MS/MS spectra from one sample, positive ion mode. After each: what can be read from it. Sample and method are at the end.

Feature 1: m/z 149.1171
[59.049: 538 <C3H7O+ loss of C4H10O2> | 73.065: 999 <C4H9O+ loss of C3H8O2> | 89.940: 121 | 96.033: 88 | 104.009: 128 | 113.963: 75 | 121.028: 271 | 122.019: 134 | 130.966: 207 | 132.003: 378]
Annotation?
Likely formula C7H16O3 ([M+H]+, ion C7H17O3+). Observed at 7 s.

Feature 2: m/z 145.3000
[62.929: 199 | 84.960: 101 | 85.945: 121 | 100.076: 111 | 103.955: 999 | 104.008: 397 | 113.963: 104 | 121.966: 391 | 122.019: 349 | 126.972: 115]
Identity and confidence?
No confident match or formula. Observed at 23 s.

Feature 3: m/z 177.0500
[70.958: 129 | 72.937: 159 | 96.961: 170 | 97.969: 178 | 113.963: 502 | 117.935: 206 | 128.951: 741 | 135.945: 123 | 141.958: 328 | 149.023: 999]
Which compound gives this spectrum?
No annotation. Observed at 28 s.

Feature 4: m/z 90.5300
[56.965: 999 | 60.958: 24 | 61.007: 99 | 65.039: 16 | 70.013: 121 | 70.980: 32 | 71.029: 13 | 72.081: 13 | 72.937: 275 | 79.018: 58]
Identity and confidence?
No confident match or formula. Observed at 52 s.

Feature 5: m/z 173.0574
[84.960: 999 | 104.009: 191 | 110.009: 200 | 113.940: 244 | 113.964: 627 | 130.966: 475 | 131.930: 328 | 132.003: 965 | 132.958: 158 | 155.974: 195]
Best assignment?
No annotation. Observed at 57 s.

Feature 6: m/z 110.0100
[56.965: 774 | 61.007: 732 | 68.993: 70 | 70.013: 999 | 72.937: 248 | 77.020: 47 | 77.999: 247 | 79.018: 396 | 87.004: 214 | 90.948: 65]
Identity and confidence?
Unknown. Observed at 58 s.

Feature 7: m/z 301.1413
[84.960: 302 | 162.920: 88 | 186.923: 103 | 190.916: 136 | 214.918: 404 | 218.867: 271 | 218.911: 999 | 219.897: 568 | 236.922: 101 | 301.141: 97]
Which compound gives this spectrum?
Not annotated. Observed at 59 s.

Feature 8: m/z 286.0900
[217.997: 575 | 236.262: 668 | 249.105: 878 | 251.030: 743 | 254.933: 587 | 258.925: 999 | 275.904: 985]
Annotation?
Not annotated. Observed at 71 s.

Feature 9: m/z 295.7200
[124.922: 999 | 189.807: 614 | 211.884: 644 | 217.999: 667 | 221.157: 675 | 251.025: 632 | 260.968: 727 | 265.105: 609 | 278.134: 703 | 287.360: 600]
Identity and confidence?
No annotation. Observed at 71 s.

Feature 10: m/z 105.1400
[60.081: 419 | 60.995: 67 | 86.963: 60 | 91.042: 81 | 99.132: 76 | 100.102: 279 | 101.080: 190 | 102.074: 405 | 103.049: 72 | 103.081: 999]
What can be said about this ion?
Not annotated. Observed at 72 s.

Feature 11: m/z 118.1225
[58.065: 66 <C3H8N+ loss of C3H8O> | 72.081: 307 <C4H10N+ loss of C2H6O> | 74.096: 42 <C4H12N+ loss of C2H4O> | 91.054: 38 | 100.112: 440 <C6H14N+ loss of H2O> | 101.115: 23 | 110.986: 14 | 112.097: 15 | 112.130: 20 | 118.122: 999 <precursor>]
Which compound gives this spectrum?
Likely formula C6H15NO ([M+H]+, ion C6H16NO+). Observed at 76 s.
Structure candidates for C6H15NO [M+H]+, most likely first: 37% N,N-Diethylethanolamine, CCN(CC)CCO; 7% 3-(ethylamino)butan-2-ol, CCNC(C)C(C)O; 56% other

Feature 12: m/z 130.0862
[70.065: 778 <C4H8N+ loss of C2H4O2> | 71.049: 18 | 71.068: 27 | 75.026: 20 | 84.044: 18 | 84.081: 999 <C5H10N+ loss of CH2O2> | 85.084: 52 | 112.087: 50 | 113.963: 23 | 130.086: 500 <precursor>]
Identity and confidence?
Likely formula C6H11NO2 ([M+H]+, ion C6H12NO2+). Observed at 76 s.
Structure candidates for C6H11NO2 [M+H]+, most likely first: 34% Pipecolic acid, O=C(O)C1CCCCN1; 4% N-Methyl-L-proline, CN1CCCC1C(=O)O; 62% other

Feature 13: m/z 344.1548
[57.034: 93 <C3H5O+> | 71.049: 651 <C4H7O+> | 75.044: 78 <C3H7O2+> | 81.033: 53 <C5H5O+> | 83.049: 107 <C5H7O+> | 85.028: 999 <C4H5O2+> | 97.028: 61 <C5H5O2+> | 127.039: 53 <C6H7O3+> | 129.054: 300 <C6H9O3+> | 145.049: 25]
What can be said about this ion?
Likely formula C12H22O10 ([M+NH4]+, ion C12H26NO10+). Observed at 80 s.
Structure candidates for C12H22O10 [M+NH4]+, most likely first: 14% Neohesperidose, CC1OC(OC2C(O)OC(CO)C(O)C2O)C(O)C(O)C1O; 4% CC1OC(OC2OC(CO)C(O)C(O)C2O)C(O)C(O)C1O; 82% other

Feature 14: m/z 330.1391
[57.034: 117 <C3H5O+> | 69.034: 858 <C4H5O+> | 85.028: 541 <C4H5O2+> | 87.044: 597 <C4H7O2+> | 91.054: 149 <C7H7+> | 97.028: 999 <C5H5O2+> | 98.984: 216 | 115.039: 748 <C5H7O3+> | 127.039: 148 <C6H7O3+> | 133.049: 201 <C5H9O4+>]
Annotation?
Likely formula C11H20O10 ([M+NH4]+, ion C11H24NO10+). Observed at 80 s.
Structure candidates for C11H20O10 [M+NH4]+, most likely first: 19% OCC1(O)COC(OCC2OC(O)C(O)C(O)C2O)C1O; 16% OCC1OC(OC2OCC(O)(CO)C2O)C(O)C(O)C1O; 65% other

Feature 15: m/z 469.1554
[69.034: 64 <C4H5O+> | 71.049: 377 <C4H7O+> | 83.049: 254 <C5H7O+> | 85.028: 999 <C4H5O2+> | 97.028: 183 <C5H5O2+> | 111.044: 205 <C6H7O2+> | 129.055: 188 <C6H9O3+> | 238.849: 68 | 241.071: 253 <C11H13O6+> | 259.081: 95 <C11H15O7+>]
Annotation?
Ion formula C18H29O14+; adduct and structure open. Observed at 81 s.

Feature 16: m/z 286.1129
[57.034: 625 <C3H5O+> | 75.044: 490 <C3H7O2+> | 85.028: 95 <C4H5O2+> | 93.055: 403 <C3H9O3+> | 95.013: 99 <C5H3O2+> | 103.039: 28 | 106.050: 35 | 141.018: 999 <C6H5O4+> | 159.029: 102 <C6H7O5+> | 186.076: 89 <C8H12NO4+>]
Identity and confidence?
Likely formula C9H16O9 ([M+NH4]+, ion C9H20NO9+). Observed at 81 s.

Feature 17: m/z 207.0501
[71.013: 177 <C3H3O2+> | 73.065: 712 <C4H9O+> | 97.028: 366 <C5H5O2+> | 114.055: 203 | 115.039: 115 <C5H7O3+ loss of C2H4O4> | 125.023: 999 <C6H5O3+ loss of CH6O4> | 131.950: 111 | 160.097: 113 | 164.985: 234 | 188.092: 271]
What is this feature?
Likely formula C7H10O7 ([M+H]+, ion C7H11O7+). Observed at 82 s.

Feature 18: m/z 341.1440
[57.034: 84 <C3H5O+> | 71.049: 514 <C4H7O+> | 81.033: 629 <C5H5O+> | 85.028: 999 <C4H5O2+> | 97.029: 139 <C5H5O2+> | 109.029: 287 <C6H5O2+> | 129.055: 149 <C6H9O3+> | 146.081: 110 | 156.036: 72 | 206.996: 308]
What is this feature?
Likely formula C13H24O10 ([M+H]+, ion C13H25O10+). Likely class: Organooxygen compounds. Observed at 84 s.

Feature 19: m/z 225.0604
[69.033: 194 <C4H5O+> | 71.013: 137 <C3H3O2+> | 85.028: 73 <C4H5O2+> | 87.044: 58 <C4H7O2+> | 97.028: 321 <C5H5O2+> | 115.039: 70 <C5H7O3+> | 125.023: 999 <C6H5O3+> | 143.034: 73 <C6H7O4+ loss of CH6O4> | 149.024: 145 | 150.026: 186]
Identity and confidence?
Likely formula C7H12O8 ([M+H]+, ion C7H13O8+). Observed at 85 s.

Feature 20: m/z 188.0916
[84.044: 999 <C4H6NO+> | 85.028: 151 <C4H5O2+> | 113.963: 171 | 116.963: 79 | 128.070: 530 <C6H10NO2+ loss of C2H4O2> | 141.066: 139 | 142.086: 282 <C7H12NO2+ loss of CH2O2> | 146.974: 149 | 164.985: 169 | 188.091: 415 <precursor>]
Identity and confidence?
Ion formula C8H14NO4+; adduct and structure open. Observed at 85 s.

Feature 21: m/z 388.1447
[61.029: 446 <C2H5O2+> | 69.033: 124 <C4H5O+> | 81.033: 230 <C5H5O+> | 85.028: 999 <C4H5O2+> | 91.039: 359 <C3H7O3+> | 97.028: 912 <C5H5O2+> | 99.044: 158 <C5H7O2+> | 109.028: 149 <C6H5O2+> | 127.039: 279 <C6H7O3+> | 145.049: 222 <C6H9O4+>]
Annotation?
Likely formula C13H22O12 ([M+NH4]+, ion C13H26NO12+). Observed at 86 s.

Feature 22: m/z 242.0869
[71.013: 105 <C3H3O2+> | 73.028: 102 <C3H5O2+> | 83.013: 363 <C4H3O2+> | 87.044: 141 <C4H7O2+> | 97.028: 197 <C5H5O2+> | 99.044: 450 <C5H7O2+> | 111.008: 348 <C5H3O3+> | 115.039: 836 <C5H7O3+> | 125.023: 999 <C6H5O3+> | 143.034: 586 <C6H7O4+ loss of CH9NO4>]
Annotation?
Likely formula C7H12O8 ([M+NH4]+, ion C7H16NO8+). Observed at 86 s.

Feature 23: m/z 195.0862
[69.033: 61 <C4H5O+> | 71.049: 44 <C4H7O+> | 81.033: 999 <C5H5O+> | 82.037: 42 | 85.028: 84 <C4H5O2+> | 99.044: 36 | 109.028: 280 <C6H5O2+ loss of CH10O4> | 127.039: 71 <C6H7O3+ loss of CH8O3> | 163.075: 161 | 177.091: 71]
Identity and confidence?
Likely formula C7H14O6 ([M+H]+, ion C7H15O6+). Likely class: Organooxygen compounds. Observed at 88 s.
Structure candidates for C7H14O6 [M+H]+, most likely first: 29% Quebrachitol, COC1C(O)C(O)C(O)C(O)C1O; 71% other

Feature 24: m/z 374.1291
[61.028: 141 <C2H5O2+> | 81.033: 277 <C5H5O+> | 85.028: 999 <C4H5O2+> | 91.039: 125 <C3H7O3+> | 97.028: 368 <C5H5O2+> | 109.028: 127 <C6H5O2+> | 127.039: 132 <C6H7O3+> | 141.018: 628 <C6H5O4+> | 145.050: 369 <C6H9O4+> | 159.028: 141 <C6H7O5+>]
Identity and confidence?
Likely formula C12H20O12 ([M+NH4]+, ion C12H24NO12+). Observed at 88 s.

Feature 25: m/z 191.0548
[69.033: 999 <C4H5O+> | 85.028: 600 <C4H5O2+> | 87.044: 892 <C4H7O2+> | 97.028: 585 <C5H5O2+ loss of C2H6O4> | 111.044: 408 <C6H7O2+ loss of CH4O4> | 114.055: 481 | 128.070: 456 | 146.081: 436 | 146.974: 555 | 164.984: 873]
Identity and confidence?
Ion formula C7H11O6+; adduct and structure open. Observed at 89 s.
Structure candidates for C7H10O6 [M+H]+, most likely first: 14% COC1OC(CO)C2OC(=O)OC12; 11% COC12OCC(O)C1OC(=O)C2O; 11% COC1OCC2OC(=O)OC2C1O; 64% other

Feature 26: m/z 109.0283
[53.039: 204 <C4H5+ loss of C2O2> | 67.054: 265 | 72.937: 200 | 77.999: 51 | 81.033: 999 <C5H5O+ loss of CO> | 81.070: 123 | 87.004: 71 | 88.004: 71 | 89.002: 48 | 109.028: 63 <precursor>]
Annotation?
Ion formula C6H5O2+; adduct and structure open. Possibly formed in the source. Observed at 89 s.

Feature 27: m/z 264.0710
[122.023: 149 <C6H4NO2+> | 136.039: 159 <C7H6NO2+> | 138.055: 577 <C7H8NO2+> | 158.044: 190 <C6H8NO4+> | 167.034: 113 <C8H7O4+ loss of CH7NO4> | 168.029: 999 <C7H6NO4+ loss of C2H8O4> | 182.044: 677 <C8H8NO4+ loss of CH6O4> | 200.055: 190 <C8H10NO5+ loss of CH2O2 + H2O> | 210.039: 98 <C9H8NO5+ loss of 3 H2O> | 228.050: 320 <C9H10NO6+ loss of 2 H2O>]
Best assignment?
Ion formula C9H14NO8+; adduct and structure open. Observed at 89 s.

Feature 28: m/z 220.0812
[96.044: 213 <C5H6NO+> | 113.023: 382 <C5H5O3+> | 114.055: 298 <C5H8NO2+> | 132.065: 531 <C5H10NO3+ loss of C3H4O3> | 142.050: 463 <C6H8NO3+ loss of C2H6O3> | 150.076: 266 <C5H12NO4+ loss of C3H2O2> | 163.026: 229 | 174.040: 278 <C6H8NO5+ loss of C2H6O> | 178.071: 730 <C6H12NO5+ loss of C2H2O> | 220.081: 999 <precursor>]
Best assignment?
Ion formula C8H14NO6+; adduct and structure open. Observed at 89 s.
Structure candidates, most likely first: 9% N-acetyl-glucosaminic acid, CC(=O)NC(C(=O)O)C(O)C(O)C(O)CO as [M+H-H2O]+; 9% CC(=O)NC1C(=O)OC(CO)C(O)C1O as [M+H]+; 82% other

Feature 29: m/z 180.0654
[69.033: 180 <C4H5O+> | 73.028: 92 <C3H5O2+> | 81.033: 62 <C5H5O+ loss of C4H5NO2> | 85.028: 126 <C4H5O2+ loss of C5H5NO> | 96.044: 42 <C5H6NO+ loss of C4H4O2> | 97.028: 61 <C5H5O2+ loss of C4H5NO> | 99.044: 49 <C5H7O2+ loss of C4H3NO> | 105.033: 42 <C7H5O+ loss of C2H5NO2> | 127.038: 37 <C6H7O3+ loss of C3H3N> | 180.065: 999 <precursor>]
Annotation?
Ion formula C9H10NO3+; adduct and structure open. Observed at 90 s.
Structure candidates for C9H9NO3 [M+H]+, most likely first: 10% O=C(O)CCC(=O)c1cccnc1; 6% Adrenochrome, CN1CC(O)C2=CC(=O)C(=O)C=C21; 84% other

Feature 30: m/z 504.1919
[57.034: 122 <C3H5O+> | 71.049: 732 <C4H7O+> | 83.049: 326 <C5H7O+> | 85.028: 999 <C4H5O2+> | 111.044: 358 <C6H7O2+> | 129.054: 322 <C6H9O3+> | 209.044: 124 <C10H9O5+> | 241.070: 281 <C11H13O6+> | 259.081: 297 <C11H15O7+> | 305.085: 138]
What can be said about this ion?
Likely formula C18H30O15 ([M+NH4]+, ion C18H34NO15+). Observed at 91 s.

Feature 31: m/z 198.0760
[61.029: 94 <C2H5O2+> | 73.028: 229 <C3H5O2+> | 85.028: 227 <C4H5O2+> | 97.028: 143 <C5H5O2+> | 99.044: 87 <C5H7O2+ loss of C4H5NO2> | 112.039: 91 <C5H6NO2+ loss of C4H6O2> | 117.055: 119 <C5H9O3+ loss of C4H3NO> | 122.024: 234 <C6H4NO2+ loss of C3H8O2> | 140.034: 999 <C6H6NO3+ loss of C3H6O> | 198.076: 384 <precursor>]
What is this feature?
Likely formula C9H11NO4 ([M+H]+, ion C9H12NO4+). Likely class: Pyridines and derivatives. Observed at 91 s.

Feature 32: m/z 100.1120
[55.054: 511 <C4H7+ loss of C2H7N> | 56.965: 94 | 59.049: 41 | 61.007: 50 | 70.012: 50 | 81.070: 67 | 83.049: 65 | 83.085: 999 <C6H11+ loss of NH3> | 84.089: 60 | 100.112: 348 <precursor>]
What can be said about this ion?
Ion formula C6H14N+; adduct and structure open. Observed at 92 s.

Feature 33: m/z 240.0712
[59.049: 77 <C3H7O+> | 83.049: 118 <C5H7O+> | 85.028: 47 <C4H5O2+> | 95.013: 45 <C5H3O2+> | 105.033: 133 | 113.023: 589 <C5H5O3+> | 141.018: 110 <C6H5O4+ loss of CH9NO4> | 163.075: 163 | 169.013: 999 <C7H5O5+ loss of H9NO3> | 221.085: 44]
Which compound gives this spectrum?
Likely formula C7H10O8 ([M+NH4]+, ion C7H14NO8+). Observed at 93 s.
Structure candidates for C7H10O8 [M+NH4]+, most likely first: 11% 3,4,5-trihydroxyoxane-2,6-dicarboxylic acid, O=C(O)C1OC(C(=O)O)C(O)C(O)C1O; 4% 3-Deoxy-lyxo-heptulosaric acid, O=C(O)C1OC(O)(C(=O)O)CC(O)C1O; 3% O=C(O)C1OC(O)C(O)C(O)C1C(=O)O (in silico); 3% 2,3,4-trihydroxy-6-oxoheptanedioic acid, O=C(O)C(=O)CC(O)C(O)C(O)C(=O)O; 79% other

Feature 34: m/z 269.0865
[57.034: 482 <C3H5O+> | 75.044: 346 <C3H7O2+> | 85.028: 178 <C4H5O2+> | 93.055: 284 <C3H9O3+> | 95.013: 121 <C5H3O2+> | 136.061: 445 | 141.018: 999 <C6H5O4+> | 159.028: 135 <C6H7O5+> | 177.091: 141 | 195.102: 181]
Best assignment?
Likely formula C9H16O9 ([M+H]+, ion C9H17O9+). Observed at 93 s.
Structure candidates for C9H16O9 [M+H]+, most likely first: 6% O=C(O)C1OC(OCC(O)CO)C(O)C(O)C1O (in silico); 5% O=C(O)C1OC(OC(CO)CO)C(O)C(O)C1O (in silico); 89% other

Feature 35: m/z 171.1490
[69.070: 252 <C5H9+> | 72.044: 339 <C3H6NO+ loss of C6H13N> | 83.049: 547 <C5H7O+ loss of C4H12N2> | 85.028: 291 | 89.071: 531 <C3H9N2O+ loss of C6H10> | 93.070: 169 <C7H9+ loss of C2H10N2O> | 97.028: 111 | 97.065: 339 <C6H9O+ loss of C3H10N2> | 130.966: 283 | 171.149: 999 <precursor>]
What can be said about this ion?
Likely formula C9H18N2O ([M+H]+, ion C9H19N2O+). Observed at 93 s.

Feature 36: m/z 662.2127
[71.013: 590 <C3H3O2+> | 83.049: 886 <C5H7O+> | 85.028: 848 <C4H5O2+> | 97.065: 312 <C6H9O+> | 111.044: 727 <C6H7O2+> | 143.070: 292 <C7H11O3+> | 157.049: 641 <C7H9O4+> | 171.065: 999 <C8H11O4+> | 241.070: 257 <C11H13O6+> | 259.081: 290 <C11H15O7+>]
Identity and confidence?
Likely formula C24H36O20 ([M+NH4]+, ion C24H40NO20+). Observed at 94 s.

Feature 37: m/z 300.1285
[57.034: 709 <C3H5O+> | 69.033: 92 <C4H5O+> | 71.049: 79 <C4H7O+> | 75.044: 256 <C3H7O2+> | 85.028: 335 <C4H5O2+> | 93.055: 216 <C3H9O3+> | 97.028: 406 <C5H5O2+> | 99.044: 148 <C5H7O2+> | 103.039: 999 <C4H7O3+> | 141.018: 97 <C6H5O4+>]
Identity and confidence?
Likely formula C10H18O9 ([M+NH4]+, ion C10H22NO9+). Observed at 94 s.

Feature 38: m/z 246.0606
[136.039: 425 <C7H6NO2+> | 138.055: 444 <C7H8NO2+> | 154.050: 193 <C7H8NO3+ loss of C2H4O4> | 158.081: 141 <C7H12NO3+ loss of C2O4> | 167.033: 140 <C8H7O4+ loss of CH5NO3> | 168.029: 390 <C7H6NO4+ loss of C2H6O3> | 174.040: 320 <C6H8NO5+ loss of C3H4O2> | 182.044: 999 <C8H8NO4+ loss of CH2O2 + H2O> | 200.055: 256 <C8H10NO5+ loss of CH2O2> | 228.050: 149 <C9H10NO6+ loss of H2O>]
Identity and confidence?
Likely formula C9H11NO7 ([M+H]+, ion C9H12NO7+). Likely class: Carboxylic acids and derivatives. Observed at 94 s.

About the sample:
The study covers: Bacteria, Fungi
MS platform: Q Exactive Plus
Extract: 50% methanol soak
Material: wood shavings extract
Method: reverse phase LC-MS/MS, Q Exactive Plus
Title: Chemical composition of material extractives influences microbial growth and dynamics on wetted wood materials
Tags: metabolomics, built environment, wood
